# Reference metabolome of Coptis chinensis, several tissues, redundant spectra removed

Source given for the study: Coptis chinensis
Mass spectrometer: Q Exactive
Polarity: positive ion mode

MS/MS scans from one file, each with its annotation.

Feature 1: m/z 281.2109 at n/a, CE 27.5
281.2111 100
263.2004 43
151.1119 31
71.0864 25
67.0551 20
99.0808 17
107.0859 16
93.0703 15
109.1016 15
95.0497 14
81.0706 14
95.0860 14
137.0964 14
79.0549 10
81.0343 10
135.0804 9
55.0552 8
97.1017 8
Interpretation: C17H29O3+; most likely C17H28O3 as [M+H]+. No structure assigned.
Assigned peaks: 55.0552 = C4H7+ | 67.0551 = C5H7+ | 71.0864 = C5H11+ | 79.0549 = C6H7+ | 81.0343 = C5H5O+ | 81.0706 = C6H9+ | 93.0703 = C7H9+ (loss of C10H20O3) | 95.0497 = C6H7O+ (loss of C11H22O2) | 95.0860 = C7H11+ (loss of C10H18O3) | 97.1017 = C7H13+ (loss of C10H16O3) | 99.0808 = C6H11O+ (loss of C11H18O2) | 107.0859 = C8H11+ (loss of C9H18O3) | 109.1016 = C8H13+ (loss of C9H16O3) | 135.0804 = C9H11O+ (loss of C8H18O2) | 137.0964 = C9H13O+ (loss of C8H16O2) | 151.1119 = C10H15O+ (loss of C7H14O2) | 263.2004 = C17H27O2+ (loss of H2O) | 281.2111 = C17H29O3+ (precursor)
Possible structures for C17H28O3 [M+H]+ (probability): 5-Pentyl-2-furanoctanoic acid, CCCCCc1ccc(CCCCCCCC(=O)O)o1, p=34% | none of these, p=66%

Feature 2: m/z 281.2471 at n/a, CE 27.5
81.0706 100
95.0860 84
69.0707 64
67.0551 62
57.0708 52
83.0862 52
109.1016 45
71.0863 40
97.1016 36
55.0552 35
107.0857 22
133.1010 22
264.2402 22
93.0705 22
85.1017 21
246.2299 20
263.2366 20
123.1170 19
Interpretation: Ion formula C18H33O2+; adduct and structure open.
Assigned peaks: 55.0552 = C4H7+ | 57.0708 = C4H9+ | 67.0551 = C5H7+ | 69.0707 = C5H9+ | 71.0863 = C5H11+ | 81.0706 = C6H9+ | 83.0862 = C6H11+ (loss of C12H22O2) | 85.1017 = C6H13+ (loss of C12H20O2) | 93.0705 = C7H9+ (loss of C11H24O2) | 95.0860 = C7H11+ (loss of C11H22O2) | 97.1016 = C7H13+ (loss of C11H20O2) | 107.0857 = C8H11+ (loss of C10H22O2) | 109.1016 = C8H13+ (loss of C10H20O2) | 123.1170 = C9H15+ (loss of C9H18O2) | 133.1010 = C10H13+ (loss of C8H20O2) | 263.2366 = C18H31O+ (loss of H2O)

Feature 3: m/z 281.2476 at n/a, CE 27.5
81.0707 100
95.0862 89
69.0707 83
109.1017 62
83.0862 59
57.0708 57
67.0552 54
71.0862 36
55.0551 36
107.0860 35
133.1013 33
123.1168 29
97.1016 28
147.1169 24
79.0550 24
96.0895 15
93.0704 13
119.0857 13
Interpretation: Ion formula C18H33O2+; adduct and structure open.
Assigned peaks: 55.0551 = C4H7+ | 57.0708 = C4H9+ | 67.0552 = C5H7+ | 69.0707 = C5H9+ | 71.0862 = C5H11+ | 79.0550 = C6H7+ | 81.0707 = C6H9+ | 83.0862 = C6H11+ (loss of C12H22O2) | 93.0704 = C7H9+ (loss of C11H24O2) | 95.0862 = C7H11+ (loss of C11H22O2) | 97.1016 = C7H13+ (loss of C11H20O2) | 107.0860 = C8H11+ (loss of C10H22O2) | 109.1017 = C8H13+ (loss of C10H20O2) | 119.0857 = C9H11+ (loss of C9H22O2) | 123.1168 = C9H15+ (loss of C9H18O2) | 133.1013 = C10H13+ (loss of C8H20O2) | 147.1169 = C11H15+ (loss of C7H18O2)

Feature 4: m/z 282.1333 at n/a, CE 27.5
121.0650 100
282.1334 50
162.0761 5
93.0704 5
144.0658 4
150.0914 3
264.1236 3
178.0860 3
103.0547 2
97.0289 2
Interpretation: Ion formula C14H20NO5+; adduct and structure open.
Assigned peaks: 93.0704 = C7H9+ (loss of C7H11NO5) | 121.0650 = C8H9O+ (loss of C6H11NO4) | 144.0658 = C6H10NO3+ (loss of C8H10O2) | 162.0761 = C6H12NO4+ (loss of C8H8O) | 282.1334 = C14H20NO5+ (precursor)

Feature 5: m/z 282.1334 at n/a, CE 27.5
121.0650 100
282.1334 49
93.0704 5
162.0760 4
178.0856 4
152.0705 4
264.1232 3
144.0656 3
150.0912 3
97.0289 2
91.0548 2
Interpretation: Ion formula C14H20NO5+; adduct and structure open.
Assigned peaks: 93.0704 = C7H9+ (loss of C7H11NO5) | 121.0650 = C8H9O+ (loss of C6H11NO4) | 162.0760 = C6H12NO4+ (loss of C8H8O) | 282.1334 = C14H20NO5+ (precursor)

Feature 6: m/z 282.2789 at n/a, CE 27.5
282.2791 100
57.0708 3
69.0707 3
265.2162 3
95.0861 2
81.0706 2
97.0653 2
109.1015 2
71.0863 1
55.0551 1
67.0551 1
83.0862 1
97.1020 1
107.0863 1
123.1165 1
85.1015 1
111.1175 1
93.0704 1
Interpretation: Ion formula C18H36NO+; adduct and structure open.
Assigned peaks: 55.0551 = C4H7+ | 57.0708 = C4H9+ | 67.0551 = C5H7+ | 69.0707 = C5H9+ | 71.0863 = C5H11+ | 81.0706 = C6H9+ | 83.0862 = C6H11+ (loss of C12H25NO) | 85.1015 = C6H13+ (loss of C12H23NO) | 93.0704 = C7H9+ (loss of C11H27NO) | 95.0861 = C7H11+ (loss of C11H25NO) | 97.0653 = C6H9O+ (loss of C12H27N) | 97.1020 = C7H13+ (loss of C11H23NO) | 107.0863 = C8H11+ (loss of C10H25NO) | 109.1015 = C8H13+ (loss of C10H23NO) | 111.1175 = C8H15+ (loss of C10H21NO) | 123.1165 = C9H15+ (loss of C9H21NO) | 282.2791 = C18H36NO+ (precursor)

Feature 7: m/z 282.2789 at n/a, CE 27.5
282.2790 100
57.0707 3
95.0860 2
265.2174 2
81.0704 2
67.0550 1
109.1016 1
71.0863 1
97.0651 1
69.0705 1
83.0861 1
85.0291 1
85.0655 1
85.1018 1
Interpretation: Ion formula C18H36NO+; adduct and structure open.
Assigned peaks: 57.0707 = C4H9+ | 67.0550 = C5H7+ | 69.0705 = C5H9+ | 71.0863 = C5H11+ | 81.0704 = C6H9+ | 83.0861 = C6H11+ (loss of C12H25NO) | 85.0655 = C5H9O+ (loss of C13H27N) | 85.1018 = C6H13+ (loss of C12H23NO) | 95.0860 = C7H11+ (loss of C11H25NO) | 97.0651 = C6H9O+ (loss of C12H27N) | 109.1016 = C8H13+ (loss of C10H23NO) | 282.2790 = C18H36NO+ (precursor)

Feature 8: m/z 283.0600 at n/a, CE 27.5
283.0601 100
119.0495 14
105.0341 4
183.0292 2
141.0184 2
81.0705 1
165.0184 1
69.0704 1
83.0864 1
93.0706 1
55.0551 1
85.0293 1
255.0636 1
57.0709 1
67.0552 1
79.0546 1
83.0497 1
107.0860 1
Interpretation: C16H11O5+; most likely C16H10O5 as [M+H]+. No structure assigned.
Assigned peaks: 85.0293 = C4H5O2+ (loss of C12H6O3) | 105.0341 = C7H5O+ (loss of C9H6O4) | 119.0495 = C8H7O+ (loss of C8H4O4) | 141.0184 = C6H5O4+ (loss of C10H6O) | 165.0184 = C8H5O4+ (loss of C8H6O) | 183.0292 = C8H7O5+ (loss of C8H4) | 283.0601 = C16H11O5+ (precursor)

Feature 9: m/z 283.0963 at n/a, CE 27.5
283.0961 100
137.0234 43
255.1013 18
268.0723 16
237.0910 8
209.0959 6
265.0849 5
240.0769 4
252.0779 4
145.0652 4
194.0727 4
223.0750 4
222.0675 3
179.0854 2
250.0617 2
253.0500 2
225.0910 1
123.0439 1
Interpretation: Ion formula C17H15O4+; adduct and structure open.
Assigned peaks: 137.0234 = C7H5O3+ (loss of C10H10O) | 145.0652 = C10H9O+ (loss of C7H6O3) | 179.0854 = C14H11+ (loss of C3H4O4) | 209.0959 = C15H13O+ (loss of C2H2O3) | 223.0750 = C15H11O2+ (loss of C2H4O2) | 237.0910 = C16H13O2+ (loss of CH2O2) | 253.0500 = C15H9O4+ (loss of C2H6) | 255.1013 = C16H15O3+ (loss of CO) | 268.0723 = C16H12O4+• | 283.0961 = C17H15O4+ (precursor)

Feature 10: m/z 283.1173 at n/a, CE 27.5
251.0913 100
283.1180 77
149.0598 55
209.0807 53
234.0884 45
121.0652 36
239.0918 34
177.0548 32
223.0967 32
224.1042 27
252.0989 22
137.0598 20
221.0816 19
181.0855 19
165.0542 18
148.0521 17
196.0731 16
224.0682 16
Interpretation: Ion formula C14H19O6+; adduct and structure open.
Assigned peaks: 121.0652 = C8H9O+ (loss of C6H10O5) | 137.0598 = C8H9O2+ (loss of C6H10O4) | 148.0521 = C9H8O2+• | 149.0598 = C9H9O2+ (loss of C5H10O4) | 165.0542 = C9H9O3+ (loss of C5H10O3) | 177.0548 = C10H9O3+ (loss of C4H10O3) | 181.0855 = C10H13O3+ (loss of C4H6O3) | 196.0731 = C10H12O4+• | 209.0807 = C11H13O4+ (loss of C3H6O2) | 221.0816 = C12H13O4+ (loss of C2H6O2) | 223.0967 = C12H15O4+ (loss of C2H4O2) | 224.0682 = C11H12O5+• | 224.1042 = C12H16O4+• | 234.0884 = C13H14O4+• | 239.0918 = C12H15O5+ (loss of C2H4O) | 251.0913 = C13H15O5+ (loss of CH4O) | 252.0989 = C13H16O5+• | 283.1180 = C14H19O6+ (precursor)

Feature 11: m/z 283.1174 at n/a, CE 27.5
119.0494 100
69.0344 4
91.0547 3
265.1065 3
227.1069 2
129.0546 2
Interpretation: Best formula C14H18O6 as [M+H]+; not identified further.
Assigned peaks: 119.0494 = C8H7O+ (loss of C6H12O5)

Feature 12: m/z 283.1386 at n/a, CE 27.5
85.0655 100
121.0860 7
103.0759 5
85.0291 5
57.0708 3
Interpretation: C11H23O8+; most likely C11H22O8 as [M+H]+. No structure assigned.
Assigned peaks: 85.0291 = C4H5O2+ (loss of C7H18O6) | 85.0655 = C5H9O+ (loss of C6H14O7) | 103.0759 = C5H11O2+ (loss of C6H12O6) | 121.0860 = C5H13O3+ (loss of C6H10O5)

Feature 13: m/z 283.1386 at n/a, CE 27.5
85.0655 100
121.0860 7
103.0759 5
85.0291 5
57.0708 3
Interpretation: C11H23O8+; most likely C11H22O8 as [M+H]+. No structure assigned.
Assigned peaks: 85.0291 = C4H5O2+ (loss of C7H18O6) | 85.0655 = C5H9O+ (loss of C6H14O7) | 103.0759 = C5H11O2+ (loss of C6H12O6) | 121.0860 = C5H13O3+ (loss of C6H10O5)

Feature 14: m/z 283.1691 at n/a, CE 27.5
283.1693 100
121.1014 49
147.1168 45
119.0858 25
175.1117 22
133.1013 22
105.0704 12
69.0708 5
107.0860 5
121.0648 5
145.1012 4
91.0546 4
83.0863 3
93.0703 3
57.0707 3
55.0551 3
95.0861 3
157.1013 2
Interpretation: Ion formula C19H23O2+; adduct and structure open.
Assigned peaks: 55.0551 = C4H7+ | 57.0707 = C4H9+ | 69.0708 = C5H9+ | 83.0863 = C6H11+ | 91.0546 = C7H7+ (loss of C12H16O2) | 93.0703 = C7H9+ (loss of C12H14O2) | 95.0861 = C7H11+ (loss of C12H12O2) | 105.0704 = C8H9+ (loss of C11H14O2) | 107.0860 = C8H11+ (loss of C11H12O2) | 119.0858 = C9H11+ (loss of C10H12O2) | 121.0648 = C8H9O+ (loss of C11H14O) | 121.1014 = C9H13+ (loss of C10H10O2) | 133.1013 = C10H13+ (loss of C9H10O2) | 145.1012 = C11H13+ (loss of C8H10O2) | 147.1168 = C11H15+ (loss of C8H8O2) | 157.1013 = C12H13+ (loss of C7H10O2) | 175.1117 = C12H15O+ (loss of C7H8O) | 283.1693 = C19H23O2+ (precursor)

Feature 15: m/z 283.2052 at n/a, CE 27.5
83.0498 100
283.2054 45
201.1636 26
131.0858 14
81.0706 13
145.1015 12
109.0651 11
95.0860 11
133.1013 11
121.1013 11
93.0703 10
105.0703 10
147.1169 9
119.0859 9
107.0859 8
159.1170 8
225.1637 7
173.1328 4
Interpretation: Ion formula C20H27O+; adduct and structure open.
Assigned peaks: 81.0706 = C6H9+ | 83.0498 = C5H7O+ | 93.0703 = C7H9+ (loss of C13H18O) | 95.0860 = C7H11+ (loss of C13H16O) | 105.0703 = C8H9+ (loss of C12H18O) | 107.0859 = C8H11+ (loss of C12H16O) | 109.0651 = C7H9O+ (loss of C13H18) | 119.0859 = C9H11+ (loss of C11H16O) | 121.1013 = C9H13+ (loss of C11H14O) | 131.0858 = C10H11+ (loss of C10H16O) | 133.1013 = C10H13+ (loss of C10H14O) | 145.1015 = C11H13+ (loss of C9H14O) | 147.1169 = C11H15+ (loss of C9H12O) | 159.1170 = C12H15+ (loss of C8H12O) | 173.1328 = C13H17+ (loss of C7H10O) | 201.1636 = C15H21+ (loss of C5H6O) | 225.1637 = C17H21+ (loss of C3H6O) | 283.2054 = C20H27O+ (precursor)

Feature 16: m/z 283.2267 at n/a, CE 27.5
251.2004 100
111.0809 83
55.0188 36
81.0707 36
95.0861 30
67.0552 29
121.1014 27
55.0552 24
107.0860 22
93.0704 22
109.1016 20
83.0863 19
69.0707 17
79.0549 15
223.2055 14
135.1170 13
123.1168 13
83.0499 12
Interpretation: Ion formula C17H31O3+; adduct and structure open.
Assigned peaks: 55.0188 = C3H3O+ | 55.0552 = C4H7+ | 67.0552 = C5H7+ | 69.0707 = C5H9+ | 79.0549 = C6H7+ | 81.0707 = C6H9+ | 83.0499 = C5H7O+ | 83.0863 = C6H11+ | 93.0704 = C7H9+ (loss of C10H22O3) | 95.0861 = C7H11+ (loss of C10H20O3) | 107.0860 = C8H11+ (loss of C9H20O3) | 109.1016 = C8H13+ (loss of C9H18O3) | 111.0809 = C7H11O+ (loss of C10H20O2) | 121.1014 = C9H13+ (loss of C8H18O3) | 123.1168 = C9H15+ (loss of C8H16O3) | 135.1170 = C10H15+ (loss of C7H16O3) | 223.2055 = C15H27O+ (loss of C2H4O2) | 251.2004 = C16H27O2+ (loss of CH4O)

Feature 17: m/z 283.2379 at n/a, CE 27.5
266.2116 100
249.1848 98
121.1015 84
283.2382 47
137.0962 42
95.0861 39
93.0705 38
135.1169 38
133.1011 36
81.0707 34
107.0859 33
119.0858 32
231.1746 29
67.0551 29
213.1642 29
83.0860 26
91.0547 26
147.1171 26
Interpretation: Ion formula probably C16H31N2O2+.
Assigned peaks: 67.0551 = C5H7+ | 81.0707 = C6H9+ | 83.0860 = C6H11+ | 91.0547 = C7H7+ (loss of C9H24N2O2) | 93.0705 = C7H9+ (loss of C9H22N2O2) | 95.0861 = C7H11+ (loss of C9H20N2O2) | 107.0859 = C8H11+ (loss of C8H20N2O2) | 119.0858 = C9H11+ (loss of C7H20N2O2) | 121.1015 = C9H13+ (loss of C7H18N2O2) | 133.1011 = C10H13+ (loss of C6H18N2O2) | 135.1169 = C10H15+ (loss of C6H16N2O2) | 137.0962 = C9H13O+ (loss of C7H18N2O) | 147.1171 = C11H15+ (loss of C5H16N2O2) | 266.2116 = C16H28NO2+ (loss of NH3) | 283.2382 = C16H31N2O2+ (precursor)

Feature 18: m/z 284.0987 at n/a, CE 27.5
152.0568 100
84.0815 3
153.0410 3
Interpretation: C10H14N5O5+; most likely C10H13N5O5 as [M+H]+. No structure assigned.
Assigned peaks: 152.0568 = C5H6N5O+ (loss of C5H8O4)
Possible structures for C10H13N5O5 [M+H]+ (probability): Guanosine, Nc1nc2c(ncn2C2OC(CO)C(O)C2O)c(=O)[nH]1, p=43% | none of these, p=57%

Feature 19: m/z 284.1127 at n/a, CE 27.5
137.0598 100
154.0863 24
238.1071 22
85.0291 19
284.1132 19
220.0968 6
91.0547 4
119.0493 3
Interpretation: C13H18NO6+; most likely C13H17NO6 as [M+H]+. No structure assigned.
Assigned peaks: 85.0291 = C4H5O2+ (loss of C9H13NO4) | 137.0598 = C8H9O2+ (loss of C5H9NO4) | 154.0863 = C8H12NO2+ (loss of C5H6O4) | 220.0968 = C12H14NO3+ (loss of CH2O2 + H2O) | 238.1071 = C12H16NO4+ (loss of CH2O2) | 284.1132 = C13H18NO6+ (precursor)
Possible structures for C13H17NO6 [M+H]+ (probability): O=C(O)CCC(NCCc1ccc(O)c(O)c1)C(=O)O (in silico), p=12% | O=C(CCC(O)C(=O)O)NCCc1ccc(O)c(O)c1 (in silico), p=3% | none of these, p=85%

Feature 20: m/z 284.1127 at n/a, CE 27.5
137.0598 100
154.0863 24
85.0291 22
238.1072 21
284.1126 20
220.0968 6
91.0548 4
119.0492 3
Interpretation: C13H18NO6+; most likely C13H17NO6 as [M+H]+. No structure assigned.
Assigned peaks: 85.0291 = C4H5O2+ (loss of C9H13NO4) | 137.0598 = C8H9O2+ (loss of C5H9NO4) | 154.0863 = C8H12NO2+ (loss of C5H6O4) | 220.0968 = C12H14NO3+ (loss of CH2O2 + H2O) | 238.1072 = C12H16NO4+ (loss of CH2O2) | 284.1126 = C13H18NO6+ (precursor)
Possible structures for C13H17NO6 [M+H]+ (probability): O=C(O)CCC(NCCc1ccc(O)c(O)c1)C(=O)O (in silico), p=12% | O=C(CCC(O)C(=O)O)NCCc1ccc(O)c(O)c1 (in silico), p=3% | none of these, p=85%

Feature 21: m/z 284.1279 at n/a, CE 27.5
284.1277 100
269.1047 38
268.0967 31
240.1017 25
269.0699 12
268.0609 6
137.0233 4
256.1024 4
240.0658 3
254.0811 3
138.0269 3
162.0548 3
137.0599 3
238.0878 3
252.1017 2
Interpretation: Ion formula C17H18NO3+; adduct and structure open.
Assigned peaks: 137.0233 = C7H5O3+ (loss of C10H13N) | 137.0599 = C8H9O2+ (loss of C9H9NO) | 162.0548 = C9H8NO2+ (loss of C8H10O) | 240.0658 = C14H10NO3+ (loss of C3H8) | 240.1017 = C15H14NO2+ (loss of C2H4O) | 252.1017 = C16H14NO2+ (loss of CH4O) | 254.0811 = C15H12NO3+ (loss of C2H6) | 268.0967 = C16H14NO3+ (loss of CH4) | 269.1047 = C16H15NO3+• | 284.1277 = C17H18NO3+ (precursor)
Possible structures for C17H17NO3 [M+H]+ (probability): COc1cc2c(cc1OC)C(C=Cc1ccco1)=NCC2, p=17% | 4-(6,7-dimethoxy-3,4-dihydroisoquinolin-1-yl)phenol, COc1cc2c(cc1OC)C(c1ccc(O)cc1)=NCC2, p=7% | COc1cc2c(cc1O)CCN=C2Cc1ccc(O)cc1, p=6% | COc1cc2c(cc1O)C(Cc1ccc(O)cc1)=NCC2, p=6% | 1-(3,4-dimethoxyphenyl)-3,4-dihydroisoquinolin-6-ol, COc1ccc(C2=NCCc3cc(O)ccc32)cc1OC, p=4% | none of these, p=60%

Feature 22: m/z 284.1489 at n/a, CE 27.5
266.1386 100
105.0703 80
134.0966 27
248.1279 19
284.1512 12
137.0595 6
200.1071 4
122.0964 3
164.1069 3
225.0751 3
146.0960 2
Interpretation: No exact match. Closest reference: a known compound, OCC(O)C(O)C(O)C(CO)NCCc1ccccc1 ([M+H]+ 286.1649), shifted by -2.0157 (-H2). That gives C14H21NO5 ([M+H]+). Probably two fewer hydrogens (one more ring or double bond); the site is not known.
Assigned peaks: 105.0703 = C8H9+ (loss of C6H13NO5) | 122.0964 = C8H12N+ (loss of C6H10O5) | 134.0966 = C9H12N+ (loss of C5H10O5) | 146.0960 = C10H12N+ (loss of C4H10O5) | 164.1069 = C10H14NO+ (loss of C4H8O4) | 248.1279 = C14H18NO3+ (loss of 2 H2O) | 266.1386 = C14H20NO4+ (loss of H2O) | 284.1512 = C14H22NO5+ (precursor)

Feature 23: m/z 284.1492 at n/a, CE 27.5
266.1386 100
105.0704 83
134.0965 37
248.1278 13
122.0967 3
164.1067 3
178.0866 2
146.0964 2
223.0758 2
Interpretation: C14H22NO5+; most likely C14H21NO5 as [M+H]+. No structure assigned.
Assigned peaks: 105.0704 = C8H9+ (loss of C6H13NO5) | 134.0965 = C9H12N+ (loss of C5H10O5) | 248.1278 = C14H18NO3+ (loss of 2 H2O) | 266.1386 = C14H20NO4+ (loss of H2O)
Possible structures for C14H21NO5 [M+H]+ (probability): 3,4,5,6-tetrahydroxy-2-(2-phenylethylamino)hexanal, O=CC(NCCc1ccccc1)C(O)C(O)C(O)CO, p=14% | OCC1OC(O)(CNCCc2ccccc2)C(O)C1O (in silico), p=5% | OC1COC(O)(CNCCc2ccccc2)C(O)C1O (in silico), p=5% | OCC1(O)OC(CNCCc2ccccc2)C(O)C1O, p=3% | none of these, p=73%

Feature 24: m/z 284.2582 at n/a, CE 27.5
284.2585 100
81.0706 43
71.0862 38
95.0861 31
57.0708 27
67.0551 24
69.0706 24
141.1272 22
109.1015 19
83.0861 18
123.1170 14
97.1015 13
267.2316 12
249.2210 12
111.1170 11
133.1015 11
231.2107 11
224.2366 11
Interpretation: Ion formula C17H34NO2+; adduct and structure open.
Assigned peaks: 57.0708 = C4H9+ | 67.0551 = C5H7+ | 69.0706 = C5H9+ | 71.0862 = C5H11+ | 81.0706 = C6H9+ | 83.0861 = C6H11+ | 95.0861 = C7H11+ (loss of C10H23NO2) | 97.1015 = C7H13+ (loss of C10H21NO2) | 109.1015 = C8H13+ (loss of C9H21NO2) | 111.1170 = C8H15+ (loss of C9H19NO2) | 123.1170 = C9H15+ (loss of C8H19NO2) | 133.1015 = C10H13+ (loss of C7H21NO2) | 141.1272 = C9H17O+ (loss of C8H17NO) | 224.2366 = C15H30N+ (loss of C2H4O2) | 231.2107 = C17H27+ (loss of 2 H2O + NH3) | 249.2210 = C17H29O+ (loss of H2O + NH3) | 267.2316 = C17H31O2+ (loss of NH3) | 284.2585 = C17H34NO2+ (precursor)

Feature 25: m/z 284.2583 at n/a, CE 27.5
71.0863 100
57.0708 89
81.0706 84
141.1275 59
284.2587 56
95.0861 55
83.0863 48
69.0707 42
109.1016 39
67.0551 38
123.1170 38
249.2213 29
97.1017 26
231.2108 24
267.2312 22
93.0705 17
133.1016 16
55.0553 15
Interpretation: Ion formula C17H34NO2+; adduct and structure open.
Assigned peaks: 57.0708 = C4H9+ | 67.0551 = C5H7+ | 69.0707 = C5H9+ | 71.0863 = C5H11+ | 81.0706 = C6H9+ | 83.0863 = C6H11+ | 93.0705 = C7H9+ (loss of C10H25NO2) | 95.0861 = C7H11+ (loss of C10H23NO2) | 97.1017 = C7H13+ (loss of C10H21NO2) | 109.1016 = C8H13+ (loss of C9H21NO2) | 123.1170 = C9H15+ (loss of C8H19NO2) | 133.1016 = C10H13+ (loss of C7H21NO2) | 141.1275 = C9H17O+ (loss of C8H17NO) | 231.2108 = C17H27+ (loss of 2 H2O + NH3) | 249.2213 = C17H29O+ (loss of H2O + NH3) | 267.2312 = C17H31O2+ (loss of NH3) | 284.2587 = C17H34NO2+ (precursor)

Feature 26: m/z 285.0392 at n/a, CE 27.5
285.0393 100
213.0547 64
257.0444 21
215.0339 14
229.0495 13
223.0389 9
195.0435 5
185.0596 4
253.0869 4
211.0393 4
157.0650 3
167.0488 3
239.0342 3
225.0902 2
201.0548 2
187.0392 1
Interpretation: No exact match. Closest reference: Cyanidin, [O-]c1cc2c(O)cc(O)cc2[o+]c1-c1ccc(O)c(O)c1 ([M+H]+ 287.0550), shifted by -2.0157 (-H2). Formula C15H8O6, [M+H]+. The scaffold is a hypothesis.
Assigned peaks: 185.0596 = C12H9O2+ (loss of C3O4) | 187.0392 = C11H7O3+ (loss of C4H2O3) | 201.0548 = C12H9O3+ (loss of C3O3) | 211.0393 = C13H7O3+ (loss of C2H2O3) | 213.0547 = C13H9O3+ (loss of C2O3) | 215.0339 = C12H7O4+ (loss of C3H2O2) | 229.0495 = C13H9O4+ (loss of C2O2) | 257.0444 = C14H9O5+ (loss of CO) | 285.0393 = C15H9O6+ (precursor)

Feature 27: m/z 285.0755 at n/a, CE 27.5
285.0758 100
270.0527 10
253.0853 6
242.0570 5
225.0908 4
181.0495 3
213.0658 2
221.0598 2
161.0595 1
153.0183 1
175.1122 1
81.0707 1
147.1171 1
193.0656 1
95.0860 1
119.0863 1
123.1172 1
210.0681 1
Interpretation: Ion C16H13O5+; neutral C16H12O5, RDBE 11; structure open.
Assigned peaks: 153.0183 = C7H5O4+ (loss of C9H8O) | 161.0595 = C10H9O2+ (loss of C6H4O3) | 181.0495 = C9H9O4+ (loss of C7H4O) | 193.0656 = C14H9O+ (loss of C2H4O4) | 221.0598 = C15H9O2+ (loss of CH2O2 + H2O) | 242.0570 = C14H10O4+• | 270.0527 = C15H10O5+• | 285.0758 = C16H13O5+ (precursor)

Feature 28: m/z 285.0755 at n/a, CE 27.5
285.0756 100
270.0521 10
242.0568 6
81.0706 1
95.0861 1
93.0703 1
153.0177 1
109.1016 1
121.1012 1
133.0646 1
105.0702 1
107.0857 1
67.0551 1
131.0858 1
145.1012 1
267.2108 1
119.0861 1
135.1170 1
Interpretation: Level 4: C16H12O5 | [M+H]+.
Assigned peaks: 67.0551 = C5H7+ | 105.0702 = C8H9+ (loss of C8H4O5) | 133.0646 = C9H9O+ (loss of C7H4O4) | 153.0177 = C7H5O4+ (loss of C9H8O) | 242.0568 = C14H10O4+• | 270.0521 = C15H10O5+• | 285.0756 = C16H13O5+ (precursor)

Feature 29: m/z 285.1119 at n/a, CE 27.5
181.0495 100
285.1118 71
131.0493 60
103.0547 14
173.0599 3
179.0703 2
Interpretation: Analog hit: Pinocembrin | O=C1CC(c2ccccc2)Oc2cc(O)cc(O)c21 | [M+H]+ | delta +28.0313 | +C2H4. So [M+H]+ of C17H16O4.
Assigned peaks: 103.0547 = C8H7+ (loss of C9H10O4) | 131.0493 = C9H7O+ (loss of C8H10O3) | 173.0599 = C11H9O2+ (loss of C6H8O2) | 179.0703 = C10H11O3+ (loss of C7H6O) | 181.0495 = C9H9O4+ (loss of C8H8) | 285.1118 = C17H17O4+ (precursor)
